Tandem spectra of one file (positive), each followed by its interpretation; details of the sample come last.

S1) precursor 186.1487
strong (>30%): 186.1487 [precursor]
medium (5-30%): 133.1010 [C10H13+ loss of 2 H2O + NH3] 168.1382 [C10H18NO+ loss of H2O]
weak (<5%): 81.0700 [C6H9+] 82.0652 [C5H8N+] 91.0542 [C7H7+ loss of C3H13NO2] 93.0699 [C7H9+ loss of C3H11NO2] 98.0600 105.0700 [C8H9+ loss of C2H11NO2] 107.0854 [C8H11+ loss of C2H9NO2] 109.0649 [C7H9O+ loss of C3H11NO] 109.1011 [C8H13+ loss of C2H7NO2] 123.1167 [C9H15+ loss of CH5NO2] 127.0753 151.1117 [C10H15O+ loss of H2O + NH3]
Call: Level 3: related to the [M+H]+ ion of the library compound, NCC1(CC(=O)O)CC2CCC2C1, with +H2 (+2.0157 Da). Ion C10H20NO2+, neutral C10H19NO2. Suggests two more hydrogens (a reduced form). The link is tentative. RT = 0.5 min

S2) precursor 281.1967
strong (>30%): 89.0597 [C4H9O2+] 103.0753 [C5H11O2+]
medium (5-30%): 85.0650 [C5H9O+] 87.0441 [C4H7O2+] 95.0490 [C6H7O+] 99.0440 [C5H7O2+] 101.0596 [C5H9O2+] 109.0645 [C7H9O+] 117.0908 [C6H13O2+] 123.0804 [C8H11O+] 135.0804 [C9H11O+] 147.1014 [C7H15O3+] 161.0961 161.1169 [C8H17O3+] 177.0909 203.1067 263.1265 281.2007
Call: C13H29O6+; most likely C13H28O6 as [M+H]+. No structure assigned. (p = 0.95). RT = 2.7 min

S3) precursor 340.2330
strong (>30%): 101.0597 [C5H9O2+]
medium (5-30%): 87.0443 [C4H7O2+] 89.0598 [C4H9O2+] 97.0648 [C6H9O+] 103.0753 [C5H11O2+] 115.0753 [C6H11O2+] 133.0856 [C6H13O3+] 147.1012 [C7H15O3+]
weak (<5%): 103.0390 [C4H7O3+] 117.0546 145.0857 [C7H13O3+]
Call: C15H34NO7+; most likely C15H30O7 as [M+NH4]+. No structure assigned. (p = 0.96). RT = 2.8 min

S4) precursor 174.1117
strong (>30%): 86.0600 [C4H8NO+ loss of C4H8O2] 87.0441 [C4H7O2+ loss of C4H9NO] 100.0756 [C5H10NO+ loss of C3H6O2] 115.0756 [C6H11O2+ loss of C2H5NO] 128.1063 [C7H14NO+ loss of CH2O2] 146.0083 146.0808 [C6H12NO3+ loss of C2H4] 156.1384
medium (5-30%): 94.8945
Call: C8H16NO3+; most likely C8H15NO3 as [M+H]+. No structure assigned. (p = 1.00). RT = 1.0 min

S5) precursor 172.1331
strong (>30%): 109.1011 [C8H13+ loss of CH5NO2] 154.1225 [C9H16NO+ loss of H2O] 172.1330 [precursor]
medium (5-30%): 91.0542 [C7H7+ loss of C2H11NO2] 93.0698 [C7H9+ loss of C2H9NO2] 95.0855 [C7H11+ loss of C2H7NO2] 119.0854 [C9H11+ loss of 2 H2O + NH3] 136.1120 [C9H14N+ loss of 2 H2O] 137.0959 [C9H13O+ loss of H2O + NH3]
weak (<5%): 111.1167 [C8H15+ loss of CH3NO2]
Call: Ion formula C9H18NO2+; adduct and structure open. (p = 1.00). RT = 2.6 min

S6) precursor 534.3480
strong (>30%): 89.0597 [C4H9O2+] 133.0858 [C6H13O3+]
medium (5-30%): 87.0441 [C4H7O2+] 177.1121 [C8H17O4+] 459.2799 [C20H43O11+ loss of C3H9NO]
weak (<5%): 517.3203
Call: C23H52NO12+; most likely C23H48O12 as [M+NH4]+. No structure assigned. Likely class: Organooxygen compounds. (p = 0.99). RT = 2.9 min.
Chance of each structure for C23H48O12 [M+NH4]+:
  0.30 CC(O)COCCOCCOCCOCCOCCOCCOCCOCCOCCOCCO
  0.28 COCCOCCOCCOCCOCCOCCOCCOCCOCCOCCOCCO
  0.12 OCCCOCCOCCOCCOCCOCCOCCOCCOCCOCCOCCO
  0.03 CC(CO)OCCOCCOCCOCCOCCOCCOCCOCCOCCOCCO (in silico)
  0.27 other

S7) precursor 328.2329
strong (>30%): 89.0597 [C4H9O2+] 133.0858 [C6H13O3+]
medium (5-30%): 87.0439 [C4H7O2+] 101.0598 [C5H9O2+] 103.0753 [C5H11O2+] 147.1013 [C7H15O3+] 177.1125 [C8H17O4+] 195.1241 213.0430 229.0746 231.0539 249.0648 253.1646 [C11H25O6+ loss of C3H9NO] 287.0804 305.0910 311.2068 [C14H31O7+ loss of NH3]
weak (<5%): 107.0702 [C4H11O3+] 117.0907
Call: C14H34NO7+; most likely C14H30O7 as [M+NH4]+. No structure assigned. (p = 0.94). RT = 2.6 min.
Chance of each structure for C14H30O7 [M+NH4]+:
  0.10 OCCCOCCOCCOCCOCCOCCCO
  0.05 OCCCOCCCOCCOCCOCCOCCO (in silico)
  0.04 CC(O)COC(C)COCCOCCOCCOCCO (in silico)
  0.81 other

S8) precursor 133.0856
strong (>30%): 89.0597 [C4H9O2+ loss of C2H4O]
medium (5-30%): 105.0699 133.0857 [precursor]
weak (<5%): 79.0543 87.0997 91.0541
Call: Ion formula C6H13O3+; adduct and structure open. (p = 0.99). RT = 0.6 min.
Chance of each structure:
  0.30 Triethylene glycol, OCCOCCOCCO as [M+H-H2O]+
  0.11 Paraldehyde, CC1OC(C)OC(C)O1 as [M+H]+
  0.07 9-Crown-3, C1COCCOCCO1 as [M+H]+
  0.52 other

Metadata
Species named by the depositors: Homo sapiens
Mass spectrometer: Q Exactive
Material: surface swab
Setting: house
Extract: ethanol
Study: Homechem LCMS data
Keywords: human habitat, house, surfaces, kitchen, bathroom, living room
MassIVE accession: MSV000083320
